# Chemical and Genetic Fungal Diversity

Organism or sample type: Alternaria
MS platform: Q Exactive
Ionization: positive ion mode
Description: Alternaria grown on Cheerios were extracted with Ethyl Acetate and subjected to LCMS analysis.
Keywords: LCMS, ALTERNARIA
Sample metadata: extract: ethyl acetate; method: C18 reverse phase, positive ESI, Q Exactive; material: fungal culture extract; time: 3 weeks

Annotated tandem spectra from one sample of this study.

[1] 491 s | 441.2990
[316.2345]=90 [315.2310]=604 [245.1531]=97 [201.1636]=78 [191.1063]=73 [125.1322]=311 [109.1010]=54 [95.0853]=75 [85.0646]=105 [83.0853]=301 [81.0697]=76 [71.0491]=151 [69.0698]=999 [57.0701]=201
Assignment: The ion is C28H41O4+.
Peak formulas, by exact mass: 57.0701 = C4H9+ | 69.0698 = C5H9+ | 71.0491 = C4H7O+ | 81.0697 = C6H9+ | 83.0853 = C6H11+ | 85.0646 = C5H9O+ | 95.0853 = C7H11+ | 109.1010 = C8H13+ | 125.1322 = C9H17+ | 191.1063 = C12H15O2+ | 201.1636 = C15H21+ | 245.1531 = C16H21O2+ loss of C12H20O2 | 315.2310 = C21H31O2+ loss of C7H10O2

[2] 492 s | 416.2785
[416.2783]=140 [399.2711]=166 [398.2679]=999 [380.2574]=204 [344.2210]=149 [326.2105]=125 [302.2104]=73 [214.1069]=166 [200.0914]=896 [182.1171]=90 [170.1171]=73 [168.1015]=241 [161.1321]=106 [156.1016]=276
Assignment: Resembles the [M+H]+ spectrum of a known compound (CCC(C)c1c(O)c(C(=O)C2C3C(C)CC(C)CC3C=CC2C2(C)OC2C)c(O)n1C, m/z 430.2952); the precursor differs by -CH2. So [M+H]+ of C25H37NO4. Probably one CH2 fewer (demethylated form or lower homolog); the site is not known. Treat the relationship as a lead only.
Peak formulas, by exact mass: 156.1016 = C8H14NO2+ | 161.1321 = C12H17+ | 168.1015 = C9H14NO2+ | 170.1171 = C9H16NO2+ | 182.1171 = C10H16NO2+ | 200.0914 = C9H14NO4+ | 214.1069 = C10H16NO4+ | 302.2104 = C19H28NO2+ loss of C6H10O2 | 326.2105 = C21H28NO2+ loss of C4H10O2 | 344.2210 = C21H30NO3+ loss of C4H8O | 380.2574 = C25H34NO2+ loss of 2 H2O | 398.2679 = C25H36NO3+ loss of H2O | 416.2783 = C25H38NO4+ (precursor)

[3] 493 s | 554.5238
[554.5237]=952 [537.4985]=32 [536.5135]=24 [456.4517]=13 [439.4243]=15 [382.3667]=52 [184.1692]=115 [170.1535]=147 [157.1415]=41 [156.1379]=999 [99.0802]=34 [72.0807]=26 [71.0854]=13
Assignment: Formula only (level 4): C33H67N3O3, [M+H]+.
Peak formulas, by exact mass: 156.1379 = C9H18NO+ | 170.1535 = C10H20NO+ | 184.1692 = C11H22NO+ | 382.3667 = C24H48NO2+ loss of C9H20N2O | 554.5237 = C33H68N3O3+ (precursor)

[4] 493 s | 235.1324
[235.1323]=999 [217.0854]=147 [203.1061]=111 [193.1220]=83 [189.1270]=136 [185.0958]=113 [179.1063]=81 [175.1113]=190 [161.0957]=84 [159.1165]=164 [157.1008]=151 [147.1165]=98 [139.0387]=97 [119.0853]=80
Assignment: The ion is C14H19O3+. Class: Pyrans.
Peak formulas, by exact mass: 119.0853 = C9H11+ loss of C5H8O3 | 139.0387 = C7H7O3+ loss of C7H12 | 147.1165 = C11H15+ loss of C3H4O3 | 157.1008 = C12H13+ loss of C2H6O3 | 159.1165 = C12H15+ loss of C2H4O3 | 161.0957 = C11H13O+ loss of C3H6O2 | 175.1113 = C12H15O+ loss of C2H4O2 | 179.1063 = C11H15O2+ loss of C3H4O | 185.0958 = C13H13O+ loss of CH6O2 | 189.1270 = C13H17O+ loss of CH2O2 | 193.1220 = C12H17O2+ loss of C2H2O | 203.1061 = C13H15O2+ loss of CH4O | 235.1323 = C14H19O3+ (precursor)

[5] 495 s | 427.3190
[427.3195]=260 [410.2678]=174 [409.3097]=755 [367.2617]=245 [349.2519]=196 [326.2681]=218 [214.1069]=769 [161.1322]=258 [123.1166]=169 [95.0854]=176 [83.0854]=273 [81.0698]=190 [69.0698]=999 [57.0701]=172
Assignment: The ion is C28H43O3+. Class: Steroids and steroid derivatives.
Peak formulas, by exact mass: 57.0701 = C4H9+ | 69.0698 = C5H9+ | 81.0698 = C6H9+ | 83.0854 = C6H11+ | 95.0854 = C7H11+ | 123.1166 = C9H15+ | 161.1322 = C12H17+ | 349.2519 = C25H33O+ loss of C3H10O2 | 367.2617 = C25H35O2+ loss of C3H8O | 409.3097 = C28H41O2+ loss of H2O | 427.3195 = C28H43O3+ (precursor)

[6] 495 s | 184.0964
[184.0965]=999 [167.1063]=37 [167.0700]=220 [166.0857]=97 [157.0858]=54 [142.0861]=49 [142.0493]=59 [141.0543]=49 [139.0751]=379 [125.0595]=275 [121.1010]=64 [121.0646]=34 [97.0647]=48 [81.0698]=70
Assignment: The ion is C9H14NO3+.
Peak formulas, by exact mass: 81.0698 = C6H9+ loss of C3H5NO3 | 97.0647 = C6H9O+ loss of C3H5NO2 | 121.0646 = C8H9O+ loss of CH5NO2 | 125.0595 = C7H9O2+ loss of C2H5NO | 139.0751 = C8H11O2+ loss of CH3NO | 141.0543 = C7H9O3+ loss of C2H5N | 142.0493 = C6H8NO3+ loss of C3H6 | 142.0861 = C7H12NO2+ loss of C2H2O | 157.0858 = C8H13O3+ loss of HCN | 166.0857 = C9H12NO2+ loss of H2O | 167.0700 = C9H11O3+ loss of NH3 | 184.0965 = C9H14NO3+ (precursor)

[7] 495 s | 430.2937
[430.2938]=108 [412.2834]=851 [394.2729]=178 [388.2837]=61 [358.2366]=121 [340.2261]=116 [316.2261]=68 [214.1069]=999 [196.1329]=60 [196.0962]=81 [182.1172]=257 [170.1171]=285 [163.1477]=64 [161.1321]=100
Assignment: Level 2: C26H39NO4 | [M+H]+ | CCC(C)c1c(O)c(C(=O)C2C3C(C)CC(C)CC3C=CC2C2(C)OC2C)c(O)n1C.
Peak formulas, by exact mass: 161.1321 = C12H17+ | 163.1477 = C12H19+ | 170.1171 = C9H16NO2+ | 182.1172 = C10H16NO2+ | 196.0962 = C10H14NO3+ | 196.1329 = C11H18NO2+ | 214.1069 = C10H16NO4+ | 316.2261 = C20H30NO2+ loss of C6H10O2 | 340.2261 = C22H30NO2+ loss of C4H10O2 | 358.2366 = C22H32NO3+ loss of C4H8O | 388.2837 = C24H38NO3+ loss of C2H2O | 394.2729 = C26H36NO2+ loss of 2 H2O | 412.2834 = C26H38NO3+ loss of H2O | 430.2938 = C26H40NO4+ (precursor)

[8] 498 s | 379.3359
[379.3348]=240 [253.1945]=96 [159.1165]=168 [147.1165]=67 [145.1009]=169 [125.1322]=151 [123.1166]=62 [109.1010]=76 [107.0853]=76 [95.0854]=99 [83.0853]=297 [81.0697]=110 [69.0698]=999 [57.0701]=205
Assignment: The ion is C28H43+. Class: Steroids and steroid derivatives.
Peak formulas, by exact mass: 57.0701 = C4H9+ | 69.0698 = C5H9+ | 81.0697 = C6H9+ | 83.0853 = C6H11+ | 95.0854 = C7H11+ | 107.0853 = C8H11+ | 109.1010 = C8H13+ | 123.1166 = C9H15+ | 125.1322 = C9H17+ | 145.1009 = C11H13+ | 147.1165 = C11H15+ | 159.1165 = C12H15+ | 253.1945 = C19H25+ loss of C9H18 | 379.3348 = C28H43+ (precursor)
Structure candidates, most likely first: Ergosterol, CC(C)C(C)C=CC(C)C1CCC2C3=CC=C4CC(O)CCC4(C)C3CCC21C as [M+H-H2O]+ (26%) | CC(C)C(C)C=CC(C)C1CCC2C3C(O)C=C4CC(O)CCC4(C)C3CCC12C as [M+H-2H2O]+ (8%) | CC1=C(C=CC2=CCCC3(C)C2CCC3C(C)C=CC(C)C(C)C)CC(O)CC1 as [M+H-H2O]+ (4%) | ergosta-7,22-diene-3beta,6beta-diol, CC(C)C(C)C=CC(C)C1CCC2C3=CC(O)C4CC(O)CCC4(C)C3CCC21C as [M+H-2H2O]+ (3%) | something else (59%)

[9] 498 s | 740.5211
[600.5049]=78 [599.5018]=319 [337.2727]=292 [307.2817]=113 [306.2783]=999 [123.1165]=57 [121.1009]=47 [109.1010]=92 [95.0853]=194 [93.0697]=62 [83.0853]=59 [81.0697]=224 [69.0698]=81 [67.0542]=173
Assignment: [M+H]+ of PE 36:4, C41H74NO8P (rule-based lipid annotation).
Peak formulas, by exact mass: 67.0542 = C5H7+ | 69.0698 = C5H9+ | 81.0697 = C6H9+ | 83.0853 = C6H11+ | 93.0697 = C7H9+ | 95.0853 = C7H11+ | 109.1010 = C8H13+ | 123.1165 = C9H15+ | 306.2783 = C20H36NO+ | 337.2727 = C21H37O3+ | 599.5018 = C39H67O4+ loss of C2H8NO4P

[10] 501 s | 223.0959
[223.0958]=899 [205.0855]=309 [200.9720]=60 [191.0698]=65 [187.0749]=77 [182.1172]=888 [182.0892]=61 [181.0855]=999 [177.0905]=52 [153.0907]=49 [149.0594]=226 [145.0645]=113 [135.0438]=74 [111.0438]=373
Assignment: Ion C12H15O4+, likely [M+H]+ of C12H14O4; structure open.
Peak formulas, by exact mass: 111.0438 = C6H7O2+ loss of C6H8O2 | 135.0438 = C8H7O2+ loss of C4H8O2 | 145.0645 = C10H9O+ loss of C2H6O3 | 149.0594 = C9H9O2+ loss of C3H6O2 | 153.0907 = C9H13O2+ loss of C3H2O2 | 177.0905 = C11H13O2+ loss of CH2O2 | 181.0855 = C10H13O3+ loss of C2H2O | 187.0749 = C12H11O2+ loss of 2 H2O | 191.0698 = C11H11O3+ loss of CH4O | 205.0855 = C12H13O3+ loss of H2O | 223.0958 = C12H15O4+ (precursor)

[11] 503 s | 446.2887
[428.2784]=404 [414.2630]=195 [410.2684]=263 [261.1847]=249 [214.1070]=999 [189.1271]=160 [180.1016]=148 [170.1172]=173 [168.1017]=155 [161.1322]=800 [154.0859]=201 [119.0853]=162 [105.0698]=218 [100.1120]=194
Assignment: Ion C26H40NO5+, likely [M+H]+ of C26H39NO5; structure open.
Peak formulas, by exact mass: 100.1120 = C6H14N+ | 105.0698 = C8H9+ | 119.0853 = C9H11+ | 154.0859 = C8H12NO2+ | 161.1322 = C12H17+ | 168.1017 = C9H14NO2+ | 170.1172 = C9H16NO2+ | 180.1016 = C10H14NO2+ | 189.1271 = C13H17O+ | 214.1070 = C10H16NO4+ | 261.1847 = C17H25O2+ loss of C9H15NO3 | 410.2684 = C26H36NO3+ loss of 2 H2O | 414.2630 = C25H36NO4+ loss of CH4O | 428.2784 = C26H38NO4+ loss of H2O

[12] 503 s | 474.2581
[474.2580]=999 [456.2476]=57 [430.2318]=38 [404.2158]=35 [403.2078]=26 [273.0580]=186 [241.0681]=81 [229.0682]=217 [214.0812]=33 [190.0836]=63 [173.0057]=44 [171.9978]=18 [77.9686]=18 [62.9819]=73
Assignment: No confident match or formula.

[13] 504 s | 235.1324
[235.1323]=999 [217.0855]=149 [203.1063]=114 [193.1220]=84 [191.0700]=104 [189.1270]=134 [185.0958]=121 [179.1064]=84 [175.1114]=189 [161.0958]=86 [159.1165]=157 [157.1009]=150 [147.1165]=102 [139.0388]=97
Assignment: The ion is C14H19O3+. Class: Pyrans.
Peak formulas, by exact mass: 139.0388 = C7H7O3+ loss of C7H12 | 147.1165 = C11H15+ loss of C3H4O3 | 157.1009 = C12H13+ loss of C2H6O3 | 159.1165 = C12H15+ loss of C2H4O3 | 161.0958 = C11H13O+ loss of C3H6O2 | 175.1114 = C12H15O+ loss of C2H4O2 | 179.1064 = C11H15O2+ loss of C3H4O | 185.0958 = C13H13O+ loss of CH6O2 | 189.1270 = C13H17O+ loss of CH2O2 | 191.0700 = C11H11O3+ loss of C3H8 | 193.1220 = C12H17O2+ loss of C2H2O | 203.1063 = C13H15O2+ loss of CH4O | 235.1323 = C14H19O3+ (precursor)

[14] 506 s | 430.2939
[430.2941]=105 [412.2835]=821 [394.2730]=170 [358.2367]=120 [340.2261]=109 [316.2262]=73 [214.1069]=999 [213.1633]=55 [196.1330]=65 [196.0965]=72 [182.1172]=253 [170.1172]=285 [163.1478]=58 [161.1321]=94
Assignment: C26H39NO4, [M+H]+, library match (level 2). SMILES CCC(C)c1c(O)c(C(=O)C2C3C(C)CC(C)CC3C=CC2C2(C)OC2C)c(O)n1C.
Peak formulas, by exact mass: 161.1321 = C12H17+ | 163.1478 = C12H19+ | 170.1172 = C9H16NO2+ | 182.1172 = C10H16NO2+ | 196.0965 = C10H14NO3+ | 196.1330 = C11H18NO2+ | 213.1633 = C16H21+ | 214.1069 = C10H16NO4+ | 316.2262 = C20H30NO2+ loss of C6H10O2 | 340.2261 = C22H30NO2+ loss of C4H10O2 | 358.2367 = C22H32NO3+ loss of C4H8O | 394.2730 = C26H36NO2+ loss of 2 H2O | 412.2835 = C26H38NO3+ loss of H2O | 430.2941 = C26H40NO4+ (precursor)

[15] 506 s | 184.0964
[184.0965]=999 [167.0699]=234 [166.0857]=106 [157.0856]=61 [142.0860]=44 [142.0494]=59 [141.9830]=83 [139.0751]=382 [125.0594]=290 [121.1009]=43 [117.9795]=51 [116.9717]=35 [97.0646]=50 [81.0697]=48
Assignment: The ion is C9H14NO3+.
Peak formulas, by exact mass: 81.0697 = C6H9+ loss of C3H5NO3 | 97.0646 = C6H9O+ loss of C3H5NO2 | 125.0594 = C7H9O2+ loss of C2H5NO | 139.0751 = C8H11O2+ loss of CH3NO | 142.0494 = C6H8NO3+ loss of C3H6 | 142.0860 = C7H12NO2+ loss of C2H2O | 157.0856 = C8H13O3+ loss of HCN | 166.0857 = C9H12NO2+ loss of H2O | 167.0699 = C9H11O3+ loss of NH3 | 184.0965 = C9H14NO3+ (precursor)
Structure candidates for C9H13NO3 [M+H]+, most likely first: 3-Aipta, CC(=O)C1=C(O)C(C(C)C)NC1=O (10%) | something else (90%)

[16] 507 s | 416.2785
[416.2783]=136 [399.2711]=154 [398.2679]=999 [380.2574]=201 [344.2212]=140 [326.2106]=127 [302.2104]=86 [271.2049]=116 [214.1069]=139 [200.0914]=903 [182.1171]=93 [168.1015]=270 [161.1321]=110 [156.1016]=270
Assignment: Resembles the [M+H]+ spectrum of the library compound (CCC(C)c1c(O)c(C(=O)C2C3C(C)CC(C)CC3C=CC2C2(C)OC2C)c(O)n1C, m/z 430.2952); the precursor differs by -CH2. Ion C25H38NO4+, neutral C25H37NO4. Suggests one CH2 fewer (demethylated form or lower homolog). Treat the relationship as a lead only.
Peak formulas, by exact mass: 156.1016 = C8H14NO2+ | 161.1321 = C12H17+ | 168.1015 = C9H14NO2+ | 182.1171 = C10H16NO2+ | 200.0914 = C9H14NO4+ | 214.1069 = C10H16NO4+ | 302.2104 = C19H28NO2+ loss of C6H10O2 | 326.2106 = C21H28NO2+ loss of C4H10O2 | 344.2212 = C21H30NO3+ loss of C4H8O | 380.2574 = C25H34NO2+ loss of 2 H2O | 398.2679 = C25H36NO3+ loss of H2O | 416.2783 = C25H38NO4+ (precursor)

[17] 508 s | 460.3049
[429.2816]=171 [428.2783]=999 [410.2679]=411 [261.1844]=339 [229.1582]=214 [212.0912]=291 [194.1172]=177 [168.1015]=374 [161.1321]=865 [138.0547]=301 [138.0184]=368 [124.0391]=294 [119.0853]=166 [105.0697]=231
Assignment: The ion is C27H42NO5+.
Peak formulas, by exact mass: 105.0697 = C8H9+ | 119.0853 = C9H11+ | 124.0391 = C6H6NO2+ | 138.0184 = C6H4NO3+ | 138.0547 = C7H8NO2+ | 161.1321 = C12H17+ | 168.1015 = C9H14NO2+ | 194.1172 = C11H16NO2+ | 212.0912 = C10H14NO4+ | 229.1582 = C16H21O+ | 261.1844 = C17H25O2+ loss of C10H17NO3 | 410.2679 = C26H36NO3+ loss of CH6O2 | 428.2783 = C26H38NO4+ loss of CH4O

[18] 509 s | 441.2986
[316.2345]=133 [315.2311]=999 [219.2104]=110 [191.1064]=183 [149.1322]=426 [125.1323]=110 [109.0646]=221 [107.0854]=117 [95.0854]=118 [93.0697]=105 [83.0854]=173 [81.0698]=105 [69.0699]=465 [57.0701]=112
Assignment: Ion formula probably C28H41O4+.
Peak formulas, by exact mass: 57.0701 = C4H9+ | 69.0699 = C5H9+ | 81.0698 = C6H9+ | 83.0854 = C6H11+ | 93.0697 = C7H9+ | 95.0854 = C7H11+ | 107.0854 = C8H11+ | 109.0646 = C7H9O+ | 125.1323 = C9H17+ | 149.1322 = C11H17+ | 191.1064 = C12H15O2+ | 219.2104 = C16H27+ | 315.2311 = C21H31O2+ loss of C7H10O2

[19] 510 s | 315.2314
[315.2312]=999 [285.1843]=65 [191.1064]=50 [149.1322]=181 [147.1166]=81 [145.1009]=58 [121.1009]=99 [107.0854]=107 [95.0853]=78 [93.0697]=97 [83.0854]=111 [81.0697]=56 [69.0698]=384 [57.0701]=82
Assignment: The ion is C21H31O2+.
Peak formulas, by exact mass: 57.0701 = C4H9+ | 69.0698 = C5H9+ | 81.0697 = C6H9+ | 83.0854 = C6H11+ | 93.0697 = C7H9+ | 95.0853 = C7H11+ | 107.0854 = C8H11+ | 145.1009 = C11H13+ loss of C10H18O2 | 147.1166 = C11H15+ loss of C10H16O2 | 149.1322 = C11H17+ loss of C10H14O2 | 191.1064 = C12H15O2+ loss of C9H16 | 285.1843 = C19H25O2+ loss of C2H6 | 315.2312 = C21H31O2+ (precursor)

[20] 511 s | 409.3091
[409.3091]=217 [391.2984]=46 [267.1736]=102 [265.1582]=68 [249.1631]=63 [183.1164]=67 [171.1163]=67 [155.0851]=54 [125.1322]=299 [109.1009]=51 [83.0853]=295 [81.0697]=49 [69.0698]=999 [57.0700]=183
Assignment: The ion is C28H41O2+.
Peak formulas, by exact mass: 57.0700 = C4H9+ | 69.0698 = C5H9+ | 81.0697 = C6H9+ | 83.0853 = C6H11+ | 109.1009 = C8H13+ | 125.1322 = C9H17+ | 155.0851 = C12H11+ | 171.1163 = C13H15+ | 183.1164 = C14H15+ | 249.1631 = C19H21+ loss of C9H20O2 | 265.1582 = C19H21O+ loss of C9H20O | 267.1736 = C19H23O+ loss of C9H18O | 391.2984 = C28H39O+ loss of H2O | 409.3091 = C28H41O2+ (precursor)
Structure candidates for C28H40O2 [M+H]+, most likely first: Tricholimbrin C, Cc1c2c(cc3c1CCC1(C)C3C(=O)CC1C(C)C=CC(C)C(C)C)CCC(O)C2 (8%) | Citreoanthrasteroide A, Cc1c2c(cc3c1C(=O)CC1(C)C3CCC1C(C)C=CC(C)C(C)C)CCC(O)C2 (3%) | something else (89%)

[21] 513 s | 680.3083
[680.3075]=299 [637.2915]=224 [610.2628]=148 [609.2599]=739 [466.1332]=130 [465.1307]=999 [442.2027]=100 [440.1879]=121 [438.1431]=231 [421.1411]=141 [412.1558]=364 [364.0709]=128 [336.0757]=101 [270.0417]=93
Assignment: No confident match or formula.

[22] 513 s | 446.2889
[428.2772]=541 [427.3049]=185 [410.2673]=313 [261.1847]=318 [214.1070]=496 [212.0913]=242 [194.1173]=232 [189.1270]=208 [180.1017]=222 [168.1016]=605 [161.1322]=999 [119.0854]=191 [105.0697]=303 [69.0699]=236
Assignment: Ion C26H40NO5+, likely [M+H]+ of C26H39NO5; structure open.
Peak formulas, by exact mass: 69.0699 = C5H9+ | 105.0697 = C8H9+ | 119.0854 = C9H11+ | 161.1322 = C12H17+ | 168.1016 = C9H14NO2+ | 180.1017 = C10H14NO2+ | 189.1270 = C13H17O+ | 194.1173 = C11H16NO2+ | 212.0913 = C10H14NO4+ | 214.1070 = C10H16NO4+ | 261.1847 = C17H25O2+ loss of C9H15NO3 | 410.2673 = C26H36NO3+ loss of 2 H2O

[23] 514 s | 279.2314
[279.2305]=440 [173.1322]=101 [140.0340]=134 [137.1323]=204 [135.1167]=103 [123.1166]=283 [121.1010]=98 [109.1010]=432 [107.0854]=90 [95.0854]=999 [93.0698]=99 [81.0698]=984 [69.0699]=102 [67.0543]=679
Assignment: The ion is C18H31O2+. Class: Fatty Acyls.
Peak formulas, by exact mass: 67.0543 = C5H7+ | 69.0699 = C5H9+ | 81.0698 = C6H9+ loss of C12H22O2 | 93.0698 = C7H9+ loss of C11H22O2 | 95.0854 = C7H11+ loss of C11H20O2 | 107.0854 = C8H11+ loss of C10H20O2 | 109.1010 = C8H13+ loss of C10H18O2 | 123.1166 = C9H15+ loss of C9H16O2 | 135.1167 = C10H15+ loss of C8H16O2 | 137.1323 = C10H17+ loss of C8H14O2 | 279.2305 = C18H31O2+ (precursor)

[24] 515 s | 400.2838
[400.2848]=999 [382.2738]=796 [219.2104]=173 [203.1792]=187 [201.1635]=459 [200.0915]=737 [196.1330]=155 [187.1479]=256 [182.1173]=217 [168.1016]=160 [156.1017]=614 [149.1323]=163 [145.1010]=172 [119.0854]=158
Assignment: Ion C25H38NO3+, likely [M+H]+ of C25H37NO3; structure open.
Peak formulas, by exact mass: 119.0854 = C9H11+ | 145.1010 = C11H13+ | 149.1323 = C11H17+ | 156.1017 = C8H14NO2+ | 168.1016 = C9H14NO2+ | 182.1173 = C10H16NO2+ | 187.1479 = C14H19+ | 196.1330 = C11H18NO2+ | 201.1635 = C15H21+ loss of C10H17NO3 | 203.1792 = C15H23+ loss of C10H15NO3 | 219.2104 = C16H27+ loss of C9H11NO3 | 382.2738 = C25H36NO2+ loss of H2O | 400.2848 = C25H38NO3+ (precursor)
Structure candidates for C25H37NO3 [M+H]+, most likely first: CC=C(C)C1C(C)=CC2CCCC(C)C2C1C(=O)C1=C(O)C(C(C)C)N(C)C1=O (42%) | CC=C(C)C1C(C)=CC2CCCC(C)C2C1C(O)=C1C(=O)NC(C(C)CC)C1=O (in silico) (4%) | something else (54%)

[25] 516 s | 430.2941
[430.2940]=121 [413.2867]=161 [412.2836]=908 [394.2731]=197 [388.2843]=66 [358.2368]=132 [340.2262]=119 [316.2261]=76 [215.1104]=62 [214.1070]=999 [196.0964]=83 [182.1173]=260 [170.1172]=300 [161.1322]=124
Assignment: [M+H]+ of C26H39NO4; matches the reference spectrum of CC1(C2C=CC3CC(C)CC(C)C3C2C(=O)c2c(O)c(C(C)CC)n(C)c2O)OC1C.
Peak formulas, by exact mass: 161.1322 = C12H17+ | 170.1172 = C9H16NO2+ | 182.1173 = C10H16NO2+ | 196.0964 = C10H14NO3+ | 214.1070 = C10H16NO4+ | 316.2261 = C20H30NO2+ loss of C6H10O2 | 340.2262 = C22H30NO2+ loss of C4H10O2 | 358.2368 = C22H32NO3+ loss of C4H8O | 388.2843 = C24H38NO3+ loss of C2H2O | 394.2731 = C26H36NO2+ loss of 2 H2O | 412.2836 = C26H38NO3+ loss of H2O | 430.2940 = C26H40NO4+ (precursor)

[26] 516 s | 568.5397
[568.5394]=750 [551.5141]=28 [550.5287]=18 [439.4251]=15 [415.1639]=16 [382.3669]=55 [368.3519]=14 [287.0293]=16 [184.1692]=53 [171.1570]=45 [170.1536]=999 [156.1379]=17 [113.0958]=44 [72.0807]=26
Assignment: Ion formula probably C34H70N3O3+. This ion alone may not settle the call.
Peak formulas, by exact mass: 113.0958 = C7H13O+ | 170.1536 = C10H20NO+ | 184.1692 = C11H22NO+ | 382.3669 = C24H48NO2+ loss of C10H22N2O | 568.5394 = C34H70N3O3+ (precursor)

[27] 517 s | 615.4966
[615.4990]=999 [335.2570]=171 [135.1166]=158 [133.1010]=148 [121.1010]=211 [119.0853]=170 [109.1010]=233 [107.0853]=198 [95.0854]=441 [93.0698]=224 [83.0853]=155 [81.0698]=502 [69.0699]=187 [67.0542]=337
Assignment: Ion C39H67O5+, likely [M+H]+ of C39H66O5; structure open. Class: Glycerolipids.
Peak formulas, by exact mass: 67.0542 = C5H7+ | 69.0699 = C5H9+ | 81.0698 = C6H9+ | 83.0853 = C6H11+ | 93.0698 = C7H9+ | 95.0854 = C7H11+ | 107.0853 = C8H11+ | 109.1010 = C8H13+ | 119.0853 = C9H11+ | 133.1010 = C10H13+ | 135.1166 = C10H15+ | 335.2570 = C21H35O3+ | 615.4990 = C39H67O5+ (precursor)

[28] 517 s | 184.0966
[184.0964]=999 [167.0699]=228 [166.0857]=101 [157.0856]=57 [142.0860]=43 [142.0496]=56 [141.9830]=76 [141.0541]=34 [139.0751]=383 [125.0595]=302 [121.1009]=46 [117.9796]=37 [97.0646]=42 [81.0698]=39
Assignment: The ion is C9H14NO3+.
Peak formulas, by exact mass: 81.0698 = C6H9+ loss of C3H5NO3 | 97.0646 = C6H9O+ loss of C3H5NO2 | 125.0595 = C7H9O2+ loss of C2H5NO | 139.0751 = C8H11O2+ loss of CH3NO | 141.0541 = C7H9O3+ loss of C2H5N | 142.0496 = C6H8NO3+ loss of C3H6 | 142.0860 = C7H12NO2+ loss of C2H2O | 157.0856 = C8H13O3+ loss of HCN | 166.0857 = C9H12NO2+ loss of H2O | 167.0699 = C9H11O3+ loss of NH3 | 184.0964 = C9H14NO3+ (precursor)
Structure candidates for C9H13NO3 [M+H]+, most likely first: 3-Aipta, CC(=O)C1=C(O)C(C(C)C)NC1=O (10%) | something else (90%)

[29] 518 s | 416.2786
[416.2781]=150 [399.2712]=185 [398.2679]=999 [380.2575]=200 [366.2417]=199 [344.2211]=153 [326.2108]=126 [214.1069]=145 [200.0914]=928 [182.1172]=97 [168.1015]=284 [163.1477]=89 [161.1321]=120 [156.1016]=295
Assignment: Level 3: related to the [M+H]+ ion of a known compound, CCC(C)c1c(O)c(C(=O)C2C3C(C)CC(C)CC3C=CC2C2(C)OC2C)c(O)n1C, with -CH2 (-14.0157 Da). That gives C25H37NO4 ([M+H]+). Most simply one CH2 fewer (demethylated form or lower homolog), position undetermined. Treat the relationship as a lead only.
Peak formulas, by exact mass: 156.1016 = C8H14NO2+ | 161.1321 = C12H17+ | 163.1477 = C12H19+ | 168.1015 = C9H14NO2+ | 182.1172 = C10H16NO2+ | 200.0914 = C9H14NO4+ | 214.1069 = C10H16NO4+ | 326.2108 = C21H28NO2+ loss of C4H10O2 | 344.2211 = C21H30NO3+ loss of C4H8O | 380.2575 = C25H34NO2+ loss of 2 H2O | 398.2679 = C25H36NO3+ loss of H2O | 416.2781 = C25H38NO4+ (precursor)

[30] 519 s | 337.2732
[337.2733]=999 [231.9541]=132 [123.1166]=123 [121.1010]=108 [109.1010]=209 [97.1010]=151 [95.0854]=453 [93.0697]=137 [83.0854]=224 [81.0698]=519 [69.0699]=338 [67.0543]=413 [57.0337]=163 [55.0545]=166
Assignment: The ion is C21H37O3+.
Peak formulas, by exact mass: 55.0545 = C4H7+ | 57.0337 = C3H5O+ | 67.0543 = C5H7+ | 69.0699 = C5H9+ | 81.0698 = C6H9+ | 83.0854 = C6H11+ | 93.0697 = C7H9+ | 95.0854 = C7H11+ | 97.1010 = C7H13+ | 109.1010 = C8H13+ | 123.1166 = C9H15+ | 337.2733 = C21H37O3+ (precursor)

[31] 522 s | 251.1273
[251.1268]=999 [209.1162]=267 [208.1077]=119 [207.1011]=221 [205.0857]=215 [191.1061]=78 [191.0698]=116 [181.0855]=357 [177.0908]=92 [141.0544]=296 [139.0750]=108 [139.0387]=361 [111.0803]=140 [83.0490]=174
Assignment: The ion is C14H19O4+.
Peak formulas, by exact mass: 83.0490 = C5H7O+ loss of C9H12O3 | 111.0803 = C7H11O+ loss of C7H8O3 | 139.0387 = C7H7O3+ loss of C7H12O | 139.0750 = C8H11O2+ loss of C6H8O2 | 141.0544 = C7H9O3+ loss of C7H10O | 177.0908 = C11H13O2+ loss of C3H6O2 | 181.0855 = C10H13O3+ loss of C4H6O | 191.0698 = C11H11O3+ loss of C3H8O | 191.1061 = C12H15O2+ loss of C2H4O2 | 205.0857 = C12H13O3+ loss of C2H6O | 207.1011 = C12H15O3+ loss of C2H4O | 209.1162 = C12H17O3+ loss of C2H2O | 251.1268 = C14H19O4+ (precursor)
Structure candidates, most likely first: Phomapyrone G, COc1cc(C(C)=CC2(C)OC2C)oc(=O)c1C as [M+H]+ (7%) | COc1cc(=O)oc(C(C)=CC2(C)OC2C)c1C as [M+H]+ (in silico) (5%) | COc1cc(C(C)(O)C=C(C)C(C)O)oc(=O)c1C as [M+H-H2O]+ (5%) | something else (83%)

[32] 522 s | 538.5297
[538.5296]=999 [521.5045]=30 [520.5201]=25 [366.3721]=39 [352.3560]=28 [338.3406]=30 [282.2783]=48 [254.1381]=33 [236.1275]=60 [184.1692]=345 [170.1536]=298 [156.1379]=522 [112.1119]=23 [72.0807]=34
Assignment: Ion C33H68N3O2+, likely [M+H]+ of C33H67N3O2; structure open. Class: Fatty Acyls.
Peak formulas, by exact mass: 72.0807 = C4H10N+ | 112.1119 = C7H14N+ | 156.1379 = C9H18NO+ | 170.1536 = C10H20NO+ | 184.1692 = C11H22NO+ | 282.2783 = C18H36NO+ | 338.3406 = C22H44NO+ | 352.3560 = C23H46NO+ loss of C10H22N2O | 366.3721 = C24H48NO+ loss of C9H20N2O | 520.5201 = C33H66N3O+ loss of H2O | 521.5045 = C33H65N2O2+ loss of NH3 | 538.5296 = C33H68N3O2+ (precursor)

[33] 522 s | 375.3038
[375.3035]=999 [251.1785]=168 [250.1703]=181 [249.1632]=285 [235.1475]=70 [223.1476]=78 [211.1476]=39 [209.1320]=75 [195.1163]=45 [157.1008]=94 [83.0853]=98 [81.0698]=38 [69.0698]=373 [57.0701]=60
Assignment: The ion is C28H39+.
Peak formulas, by exact mass: 57.0701 = C4H9+ | 69.0698 = C5H9+ | 81.0698 = C6H9+ | 83.0853 = C6H11+ | 157.1008 = C12H13+ | 195.1163 = C15H15+ loss of C13H24 | 209.1320 = C16H17+ loss of C12H22 | 211.1476 = C16H19+ loss of C12H20 | 223.1476 = C17H19+ loss of C11H20 | 235.1475 = C18H19+ loss of C10H20 | 249.1632 = C19H21+ loss of C9H18 | 250.1703 = C19H22+• | 251.1785 = C19H23+ loss of C9H16 | 375.3035 = C28H39+ (precursor)
